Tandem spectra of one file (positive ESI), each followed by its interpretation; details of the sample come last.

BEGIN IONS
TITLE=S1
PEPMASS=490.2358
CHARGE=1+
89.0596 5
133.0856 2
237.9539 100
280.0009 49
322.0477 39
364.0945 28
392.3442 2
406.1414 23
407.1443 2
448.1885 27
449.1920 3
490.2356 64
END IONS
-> No annotation. Eluted at 7.9 min.

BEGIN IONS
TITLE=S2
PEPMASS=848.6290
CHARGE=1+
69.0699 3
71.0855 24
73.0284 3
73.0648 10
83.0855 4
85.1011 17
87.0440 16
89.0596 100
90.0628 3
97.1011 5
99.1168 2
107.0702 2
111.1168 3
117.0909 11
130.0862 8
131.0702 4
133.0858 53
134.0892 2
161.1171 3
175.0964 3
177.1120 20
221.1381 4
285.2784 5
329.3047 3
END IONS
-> Ion C42H90NO15+, likely [M+NH4]+ of C42H86O15; structure open. Estimated probability 0.95. Eluted at 7.9 min.
Peaks:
  71.0855 C5H11+
  73.0648 C4H9O+
  85.1011 C6H13+
  87.0440 C4H7O2+
  89.0596 C4H9O2+
  97.1011 C7H13+
  117.0909 C6H13O2+
  131.0702 C6H11O3+
  133.0858 C6H13O3+
  177.1120 C8H17O4+
  221.1381 C10H21O5+
  285.2784 C18H37O2+
Ranked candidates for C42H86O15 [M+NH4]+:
  CCCCCCCCCCCCCCOCCOCCOCCOCCOCCOCCOCCOCCOCCOCCOCCOCCOCCOCCO: 0.30
  other: 0.70

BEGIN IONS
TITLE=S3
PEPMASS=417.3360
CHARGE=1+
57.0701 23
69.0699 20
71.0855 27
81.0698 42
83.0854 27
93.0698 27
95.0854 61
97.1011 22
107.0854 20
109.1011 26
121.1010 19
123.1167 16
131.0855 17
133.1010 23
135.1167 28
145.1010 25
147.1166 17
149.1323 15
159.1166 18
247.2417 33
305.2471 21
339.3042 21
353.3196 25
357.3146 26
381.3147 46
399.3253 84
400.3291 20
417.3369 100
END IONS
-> Level 3: related to the [M+H-H2O]+ ion of cholestan-6-oxo-3,5-diol (LMST01010126), CC(C)CCCC(C)C1CCC2C3CC(=O)C4(O)CC(O)CCC4(C)C3CCC12C, with +O (+15.9949 Da). Ion formula C27H45O3+. The formula is firmer than the structure. Eluted at 7.9 min.
Peaks:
  57.0701 C4H9+
  69.0699 C5H9+
  71.0855 C5H11+
  81.0698 C6H9+
  83.0854 C6H11+
  93.0698 C7H9+
  95.0854 C7H11+
  97.1011 C7H13+
  107.0854 C8H11+
  109.1011 C8H13+
  121.1010 C9H13+
  123.1167 C9H15+
  131.0855 C10H11+
  133.1010 C10H13+
  135.1167 C10H15+
  145.1010 C11H13+
  147.1166 C11H15+
  149.1323 C11H17+
  159.1166 C12H15+
  381.3147 C27H41O+ (loss of 2 H2O)
  399.3253 C27H43O2+ (loss of H2O)
  417.3369 precursor

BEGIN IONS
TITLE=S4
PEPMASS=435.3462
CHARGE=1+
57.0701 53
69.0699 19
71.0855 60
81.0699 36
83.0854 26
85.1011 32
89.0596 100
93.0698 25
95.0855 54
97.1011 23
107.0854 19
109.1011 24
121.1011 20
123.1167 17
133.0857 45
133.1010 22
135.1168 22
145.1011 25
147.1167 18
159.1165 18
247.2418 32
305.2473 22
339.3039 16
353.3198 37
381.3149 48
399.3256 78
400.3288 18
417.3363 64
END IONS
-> The ion is C27H47O4+. Estimated probability 1.00. Eluted at 7.9 min.
Peaks:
  57.0701 C4H9+
  69.0699 C5H9+
  71.0855 C5H11+
  81.0699 C6H9+
  83.0854 C6H11+
  85.1011 C6H13+
  93.0698 C7H9+
  95.0855 C7H11+
  97.1011 C7H13+
  107.0854 C8H11+
  109.1011 C8H13+
  121.1011 C9H13+
  123.1167 C9H15+
  133.1010 C10H13+
  135.1168 C10H15+
  145.1011 C11H13+
  147.1167 C11H15+
  159.1165 C12H15+
  247.2418 C18H31+
  305.2473 C20H33O2+
  339.3039 C25H39+ (loss of C2H8O4)
  353.3198 C26H41+ (loss of CH6O4)
  381.3149 C27H41O+ (loss of 3 H2O)
  399.3256 C27H43O2+ (loss of 2 H2O)
  417.3363 C27H45O3+ (loss of H2O)
Ranked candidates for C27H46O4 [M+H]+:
  cholest-7-en-3beta,5alpha,6alpha,9alpha-tetrol, CC(C)CCCC(C)C1CCC2C3=CC(O)C4(O)CC(O)CCC4(C)C3(O)CCC21C: 0.05
  CC(C)CCCC(C)C1CCC2C3CC(=O)OC4(O)CC(O)CCC4(C)C3CCC12C (in silico): 0.04
  CC(C)CCCC(C)C1CCC2C3OC(=O)CC4C(O)C(O)CCC4(C)C3CCC12C: 0.04
  other: 0.87

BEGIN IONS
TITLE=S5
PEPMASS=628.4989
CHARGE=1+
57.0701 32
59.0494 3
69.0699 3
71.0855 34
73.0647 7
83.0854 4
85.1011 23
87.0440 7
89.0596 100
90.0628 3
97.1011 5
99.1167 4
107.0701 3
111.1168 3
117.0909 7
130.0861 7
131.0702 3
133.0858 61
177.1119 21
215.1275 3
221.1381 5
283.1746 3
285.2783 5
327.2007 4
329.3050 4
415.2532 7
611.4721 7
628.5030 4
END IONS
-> The ion is C32H70NO10+. Class: Organooxygen compounds. Estimated probability 0.99. Eluted at 8.0 min.
Peaks:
  57.0701 C4H9+
  71.0855 C5H11+
  73.0647 C4H9O+
  85.1011 C6H13+
  87.0440 C4H7O2+
  89.0596 C4H9O2+
  97.1011 C7H13+
  117.0909 C6H13O2+
  133.0858 C6H13O3+
  177.1119 C8H17O4+
  221.1381 C10H21O5+
  285.2783 C18H37O2+
  415.2532 C18H39O10+
  611.4721 C32H67O10+ (loss of NH3)
  628.5030 precursor

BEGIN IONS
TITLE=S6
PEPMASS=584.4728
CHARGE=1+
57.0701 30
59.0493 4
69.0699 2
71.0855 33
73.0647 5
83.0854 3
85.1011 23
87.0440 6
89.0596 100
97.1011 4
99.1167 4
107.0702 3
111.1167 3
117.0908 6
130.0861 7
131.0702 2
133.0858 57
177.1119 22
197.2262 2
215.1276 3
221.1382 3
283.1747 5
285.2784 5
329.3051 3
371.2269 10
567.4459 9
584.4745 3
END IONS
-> The ion is C30H66NO9+. Estimated probability 0.99. Eluted at 8.0 min.
Peaks:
  57.0701 C4H9+
  59.0493 C3H7O+
  71.0855 C5H11+
  73.0647 C4H9O+
  85.1011 C6H13+
  87.0440 C4H7O2+
  89.0596 C4H9O2+
  97.1011 C7H13+
  117.0908 C6H13O2+
  133.0858 C6H13O3+
  177.1119 C8H17O4+
  283.1747 C12H27O7+
  285.2784 C18H37O2+
  371.2269 C16H35O9+
  567.4459 C30H63O9+ (loss of NH3)
  584.4745 precursor

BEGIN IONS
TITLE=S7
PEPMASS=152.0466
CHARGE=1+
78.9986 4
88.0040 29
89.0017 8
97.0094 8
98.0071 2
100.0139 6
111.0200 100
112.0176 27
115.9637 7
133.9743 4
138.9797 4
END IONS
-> No confident match or formula. Eluted at 8.0 min.

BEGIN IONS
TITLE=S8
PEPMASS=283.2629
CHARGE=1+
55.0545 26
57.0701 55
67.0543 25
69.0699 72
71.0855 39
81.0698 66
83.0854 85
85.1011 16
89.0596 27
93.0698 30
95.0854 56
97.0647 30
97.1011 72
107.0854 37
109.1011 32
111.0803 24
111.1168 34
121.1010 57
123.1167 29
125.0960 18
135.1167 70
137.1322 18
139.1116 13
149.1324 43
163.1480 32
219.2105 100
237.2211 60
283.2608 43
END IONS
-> Level 3: C18H34O2 | [M+H]+ | FA 18:1 or isomer. Eluted at 8.0 min.
Peaks:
  55.0545 C4H7+
  57.0701 C4H9+
  67.0543 C5H7+
  69.0699 C5H9+
  71.0855 C5H11+
  81.0698 C6H9+
  83.0854 C6H11+
  85.1011 C6H13+
  93.0698 C7H9+
  95.0854 C7H11+
  97.0647 C6H9O+
  97.1011 C7H13+
  107.0854 C8H11+
  109.1011 C8H13+
  111.0803 C7H11O+
  111.1168 C8H15+
  121.1010 C9H13+
  123.1167 C9H15+
  125.0960 C8H13O+
  135.1167 C10H15+
  137.1322 C10H17+
  139.1116 C9H15O+
  149.1324 C11H17+
  219.2105 C16H27+ (loss of C2H8O2)
  283.2608 precursor

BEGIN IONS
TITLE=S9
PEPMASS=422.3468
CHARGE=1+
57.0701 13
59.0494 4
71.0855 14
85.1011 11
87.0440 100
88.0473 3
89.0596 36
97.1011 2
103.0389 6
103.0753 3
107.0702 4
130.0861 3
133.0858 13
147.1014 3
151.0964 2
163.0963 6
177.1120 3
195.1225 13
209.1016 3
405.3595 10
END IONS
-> Ion C22H48NO6+, likely [M+NH4]+ of C22H44O6; structure open. Estimated probability 0.91. Eluted at 8.1 min.
Peaks:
  57.0701 C4H9+
  59.0494 C3H7O+
  71.0855 C5H11+
  85.1011 C6H13+
  87.0440 C4H7O2+
  103.0389 C4H7O3+
  163.0963 C7H15O4+
  195.1225 C8H19O5+

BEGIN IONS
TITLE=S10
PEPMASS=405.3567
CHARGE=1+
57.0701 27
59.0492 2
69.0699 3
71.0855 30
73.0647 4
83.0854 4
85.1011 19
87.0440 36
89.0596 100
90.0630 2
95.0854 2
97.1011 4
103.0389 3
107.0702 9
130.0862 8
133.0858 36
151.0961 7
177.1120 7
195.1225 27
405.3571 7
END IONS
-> Ion C23H49O5+, likely [M+H]+ of C23H48O5; structure open. Estimated probability 0.99. Eluted at 8.1 min.
Peaks:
  57.0701 C4H9+
  71.0855 C5H11+
  85.1011 C6H13+
  87.0440 C4H7O2+
  97.1011 C7H13+
  107.0702 C4H11O3+
  151.0961 C6H15O4+
  195.1225 C8H19O5+
  405.3571 precursor
Ranked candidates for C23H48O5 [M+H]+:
  2-[2-[2-(2-pentadecoxyethoxy)ethoxy]ethoxy]ethanol, CCCCCCCCCCCCCCCOCCOCCOCCOCCO: 0.30
  CC(C)CCCC(C)CCCC(C)CCOCCOCCOCCOCCO: 0.04
  other: 0.66

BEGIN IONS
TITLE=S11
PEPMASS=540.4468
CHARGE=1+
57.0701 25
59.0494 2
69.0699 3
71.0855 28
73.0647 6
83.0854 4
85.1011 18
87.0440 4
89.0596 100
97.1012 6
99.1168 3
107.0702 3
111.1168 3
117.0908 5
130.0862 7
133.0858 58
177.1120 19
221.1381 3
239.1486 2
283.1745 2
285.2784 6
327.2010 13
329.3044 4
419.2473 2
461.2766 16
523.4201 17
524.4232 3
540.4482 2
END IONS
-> Ion C28H62NO8+, likely [M+NH4]+ of C28H58O8; structure open. Class: Organooxygen compounds. Estimated probability 0.97. Eluted at 8.1 min.
Peaks:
  57.0701 C4H9+
  71.0855 C5H11+
  73.0647 C4H9O+
  83.0854 C6H11+
  85.1011 C6H13+
  97.1012 C7H13+
  117.0908 C6H13O2+
  285.2784 C18H37O2+
  327.2010 C14H31O8+
  523.4201 C28H59O8+ (loss of NH3)
  540.4482 precursor
Ranked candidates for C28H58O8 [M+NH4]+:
  CCCCCCCCCCCCCCOCCOCCOCCOCCOCCOCCOCCO: 0.48
  other: 0.52

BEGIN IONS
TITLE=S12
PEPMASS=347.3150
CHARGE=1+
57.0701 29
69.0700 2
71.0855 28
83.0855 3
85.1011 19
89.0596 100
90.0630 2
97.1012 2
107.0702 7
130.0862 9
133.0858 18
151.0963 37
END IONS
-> The ion is C20H43O4+. Class: Organooxygen compounds. Estimated probability 1.00. Eluted at 8.1 min.
Peaks:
  57.0701 C4H9+
  71.0855 C5H11+
  85.1011 C6H13+
  107.0702 C4H11O3+
  151.0963 C6H15O4+

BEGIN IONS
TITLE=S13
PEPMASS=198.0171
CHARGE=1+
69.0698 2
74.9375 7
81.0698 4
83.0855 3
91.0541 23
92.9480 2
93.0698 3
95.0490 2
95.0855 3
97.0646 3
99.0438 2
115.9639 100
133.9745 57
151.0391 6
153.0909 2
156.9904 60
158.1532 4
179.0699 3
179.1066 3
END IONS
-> No confident match or formula. Eluted at 8.2 min.

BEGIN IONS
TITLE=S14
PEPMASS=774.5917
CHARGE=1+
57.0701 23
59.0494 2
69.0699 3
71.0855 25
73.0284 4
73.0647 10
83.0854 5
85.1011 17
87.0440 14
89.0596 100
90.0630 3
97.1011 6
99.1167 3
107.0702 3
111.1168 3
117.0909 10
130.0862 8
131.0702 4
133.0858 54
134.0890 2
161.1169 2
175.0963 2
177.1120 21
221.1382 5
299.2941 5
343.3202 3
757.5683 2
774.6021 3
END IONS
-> Ion C39H84NO13+, likely [M+NH4]+ of C39H80O13; structure open. Class: Organooxygen compounds. Estimated probability 0.96. Eluted at 8.3 min.
Peaks:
  57.0701 C4H9+
  71.0855 C5H11+
  73.0647 C4H9O+
  83.0854 C6H11+
  85.1011 C6H13+
  87.0440 C4H7O2+
  89.0596 C4H9O2+
  97.1011 C7H13+
  117.0909 C6H13O2+
  133.0858 C6H13O3+
  177.1120 C8H17O4+
  221.1382 C10H21O5+
  299.2941 C19H39O2+
  774.6021 precursor
Ranked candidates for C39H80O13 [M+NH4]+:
  CCCCCCCCCCCCCCCOCCOCCOCCOCCOCCOCCOCCOCCOCCOCCOCCOCCO: 0.49
  other: 0.51

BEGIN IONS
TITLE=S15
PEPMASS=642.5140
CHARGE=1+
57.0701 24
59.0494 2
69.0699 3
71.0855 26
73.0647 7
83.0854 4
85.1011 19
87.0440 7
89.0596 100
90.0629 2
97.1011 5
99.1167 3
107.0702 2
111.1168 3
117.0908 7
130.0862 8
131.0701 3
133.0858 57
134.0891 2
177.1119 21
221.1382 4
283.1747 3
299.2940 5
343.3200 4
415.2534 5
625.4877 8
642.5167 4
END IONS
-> The ion is C33H72NO10+. Estimated probability 0.99. Eluted at 8.3 min.
Peaks:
  57.0701 C4H9+
  71.0855 C5H11+
  73.0647 C4H9O+
  83.0854 C6H11+
  85.1011 C6H13+
  87.0440 C4H7O2+
  89.0596 C4H9O2+
  97.1011 C7H13+
  117.0908 C6H13O2+
  133.0858 C6H13O3+
  177.1119 C8H17O4+
  221.1382 C10H21O5+
  299.2940 C19H39O2+
  415.2534 C18H39O10+
  625.4877 C33H69O10+ (loss of NH3)
  642.5167 precursor

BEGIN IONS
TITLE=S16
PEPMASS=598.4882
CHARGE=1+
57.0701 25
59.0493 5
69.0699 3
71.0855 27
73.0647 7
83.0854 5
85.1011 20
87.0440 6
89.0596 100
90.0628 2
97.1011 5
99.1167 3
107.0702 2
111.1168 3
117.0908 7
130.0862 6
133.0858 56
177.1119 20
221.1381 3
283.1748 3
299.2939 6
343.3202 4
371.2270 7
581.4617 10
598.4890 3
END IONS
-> The ion is C31H68NO9+. Estimated probability 1.00. Eluted at 8.4 min.
Peaks:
  57.0701 C4H9+
  59.0493 C3H7O+
  71.0855 C5H11+
  73.0647 C4H9O+
  83.0854 C6H11+
  85.1011 C6H13+
  87.0440 C4H7O2+
  97.1011 C7H13+
  117.0908 C6H13O2+
  299.2939 C19H39O2+
  371.2270 C16H35O9+
  581.4617 C31H65O9+ (loss of NH3)
  598.4890 precursor

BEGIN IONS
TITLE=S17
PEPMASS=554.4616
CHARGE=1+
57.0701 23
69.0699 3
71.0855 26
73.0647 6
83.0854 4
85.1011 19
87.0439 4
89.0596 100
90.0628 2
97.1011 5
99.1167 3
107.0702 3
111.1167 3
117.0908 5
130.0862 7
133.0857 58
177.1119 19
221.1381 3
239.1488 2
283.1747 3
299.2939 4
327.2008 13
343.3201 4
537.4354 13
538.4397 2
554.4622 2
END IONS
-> The ion is C29H64NO8+. Class: Organooxygen compounds. Estimated probability 1.00. Eluted at 8.4 min.
Peaks:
  57.0701 C4H9+
  71.0855 C5H11+
  73.0647 C4H9O+
  83.0854 C6H11+
  85.1011 C6H13+
  87.0439 C4H7O2+
  97.1011 C7H13+
  117.0908 C6H13O2+
  299.2939 C19H39O2+
  327.2008 C14H31O8+
  537.4354 C29H61O8+ (loss of NH3)
  554.4622 precursor

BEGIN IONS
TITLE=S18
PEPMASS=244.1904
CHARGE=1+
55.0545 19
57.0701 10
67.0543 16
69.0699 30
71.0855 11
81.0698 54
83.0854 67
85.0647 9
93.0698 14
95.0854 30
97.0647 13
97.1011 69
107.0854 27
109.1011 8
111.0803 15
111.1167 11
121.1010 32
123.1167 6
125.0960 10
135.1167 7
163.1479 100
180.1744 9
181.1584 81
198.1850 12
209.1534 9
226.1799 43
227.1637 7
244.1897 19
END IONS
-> Level 3: related to the [M+H]+ ion of Brassylic acid, O=C(O)CCCCCCCCCCCC(=O)O, with +HN -O (-0.9840 Da). So [M+H]+ of C13H25NO3. Suggests O replaced by NH (such as acid to amide). The scaffold is a hypothesis. Eluted at 8.4 min.
Peaks:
  55.0545 C4H7+
  57.0701 C4H9+
  67.0543 C5H7+
  69.0699 C5H9+
  71.0855 C5H11+
  81.0698 C6H9+
  83.0854 C6H11+
  85.0647 C5H9O+
  93.0698 C7H9+
  95.0854 C7H11+
  97.0647 C6H9O+
  97.1011 C7H13+
  107.0854 C8H11+
  109.1011 C8H13+
  111.0803 C7H11O+
  121.1010 C9H13+
  123.1167 C9H15+
  125.0960 C8H13O+
  135.1167 C10H15+
  163.1479 C12H19+ (loss of CH7NO3)
  180.1744 C12H22N+ (loss of CH2O2 + H2O)
  181.1584 C12H21O+ (loss of CH5NO2)
  198.1850 C12H24NO+ (loss of CH2O2)
  209.1534 C13H21O2+ (loss of H2O + NH3)
  226.1799 C13H24NO2+ (loss of H2O)
  227.1637 C13H23O3+ (loss of NH3)
  244.1897 precursor

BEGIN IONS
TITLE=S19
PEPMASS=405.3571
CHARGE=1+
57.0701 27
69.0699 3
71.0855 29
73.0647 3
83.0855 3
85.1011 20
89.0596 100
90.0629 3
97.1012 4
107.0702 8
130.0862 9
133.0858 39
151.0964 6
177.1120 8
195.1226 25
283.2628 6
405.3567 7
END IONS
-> Ion C23H49O5+, likely [M+H]+ of C23H48O5; structure open. Estimated probability 0.99. Eluted at 8.5 min.
Peaks:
  57.0701 C4H9+
  71.0855 C5H11+
  85.1011 C6H13+
  107.0702 C4H11O3+
  151.0964 C6H15O4+
  195.1226 C8H19O5+
  405.3567 precursor
Ranked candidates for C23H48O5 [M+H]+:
  2-[2-[2-(2-pentadecoxyethoxy)ethoxy]ethoxy]ethanol, CCCCCCCCCCCCCCCOCCOCCOCCOCCO: 0.30
  CC(C)CCCC(C)CCCC(C)CCOCCOCCOCCOCCO: 0.04
  other: 0.66

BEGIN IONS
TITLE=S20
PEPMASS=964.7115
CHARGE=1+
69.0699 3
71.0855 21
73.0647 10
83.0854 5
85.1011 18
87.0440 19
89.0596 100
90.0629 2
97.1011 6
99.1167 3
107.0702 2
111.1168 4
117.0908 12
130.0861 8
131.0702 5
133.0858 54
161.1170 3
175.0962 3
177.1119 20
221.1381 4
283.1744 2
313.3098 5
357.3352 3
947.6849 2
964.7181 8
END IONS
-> Ion C48H102NO17+, likely [M+NH4]+ of C48H98O17; structure open. Estimated probability 0.97. Eluted at 8.5 min.
Peaks:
  71.0855 C5H11+
  73.0647 C4H9O+
  83.0854 C6H11+
  85.1011 C6H13+
  87.0440 C4H7O2+
  89.0596 C4H9O2+
  97.1011 C7H13+
  117.0908 C6H13O2+
  131.0702 C6H11O3+
  133.0858 C6H13O3+
  177.1119 C8H17O4+
  313.3098 C20H41O2+
  964.7181 precursor
Ranked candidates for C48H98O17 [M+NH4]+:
  CCCCCCCCCCCCCCCCOCCOCCOCCOCCOCCOCCOCCOCCOCCOCCOCCOCCOCCOCCOCCOCCO: 0.30
  other: 0.70

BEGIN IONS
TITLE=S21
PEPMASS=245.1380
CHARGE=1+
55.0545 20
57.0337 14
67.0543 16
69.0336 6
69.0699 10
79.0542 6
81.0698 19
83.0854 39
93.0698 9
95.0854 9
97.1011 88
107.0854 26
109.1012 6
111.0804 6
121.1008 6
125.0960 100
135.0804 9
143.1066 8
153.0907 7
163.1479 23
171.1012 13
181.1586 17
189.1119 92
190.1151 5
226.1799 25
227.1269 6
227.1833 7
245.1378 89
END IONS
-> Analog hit: Diethyl 2-methyl-3-oxosuccinate | CCOC(=O)C(=O)C(C)C(=O)OCC | [M+H]+ | delta +42.0470 | +C3H6. Ion C12H21O5+, neutral C12H20O5. The link is tentative. Eluted at 8.6 min.
Peaks:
  55.0545 C4H7+
  57.0337 C3H5O+
  67.0543 C5H7+
  69.0336 C4H5O+
  69.0699 C5H9+
  79.0542 C6H7+
  81.0698 C6H9+
  83.0854 C6H11+
  93.0698 C7H9+
  97.1011 C7H13+
  107.0854 C8H11+
  109.1012 C8H13+
  111.0804 C7H11O+
  121.1008 C9H13+
  125.0960 C8H13O+
  135.0804 C9H11O+
  153.0907 C9H13O2+ (loss of C3H8O3)
  171.1012 C9H15O3+ (loss of C3H6O2)
  189.1119 C9H17O4+ (loss of C3H4O)
  245.1378 precursor

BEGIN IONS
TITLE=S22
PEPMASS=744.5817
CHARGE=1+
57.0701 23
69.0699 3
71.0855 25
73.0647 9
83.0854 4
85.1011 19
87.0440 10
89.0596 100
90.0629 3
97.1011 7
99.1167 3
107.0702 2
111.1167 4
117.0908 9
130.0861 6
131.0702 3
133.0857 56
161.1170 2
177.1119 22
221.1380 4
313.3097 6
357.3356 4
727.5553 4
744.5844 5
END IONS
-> Ion C38H82NO12+, likely [M+NH4]+ of C38H78O12; structure open. Estimated probability 0.99. Eluted at 8.6 min.
Peaks:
  57.0701 C4H9+
  71.0855 C5H11+
  73.0647 C4H9O+
  83.0854 C6H11+
  85.1011 C6H13+
  87.0440 C4H7O2+
  89.0596 C4H9O2+
  97.1011 C7H13+
  117.0908 C6H13O2+
  133.0857 C6H13O3+
  177.1119 C8H17O4+
  221.1380 C10H21O5+
  313.3097 C20H41O2+
  357.3356 C22H45O3+
  727.5553 C38H79O12+ (loss of NH3)
  744.5844 precursor
Ranked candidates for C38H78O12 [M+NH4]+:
  CCCCCCCCCCCCCCCCOCCOCCOCCOCCOCCOCCOCCOCCOCCOCCOCCO: 0.44
  other: 0.56

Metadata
Source given for the study: built environment
Mass spectrometer: Q Exactive
Preparation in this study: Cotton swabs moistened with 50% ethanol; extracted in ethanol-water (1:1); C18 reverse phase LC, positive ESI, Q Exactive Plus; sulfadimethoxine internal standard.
Setting: office building
Surface location: couch_Rarmrest
Method: C18 positive ESI Q Exactive Plus
Extract: 50% ethanol
Material: cloth surface swab
Data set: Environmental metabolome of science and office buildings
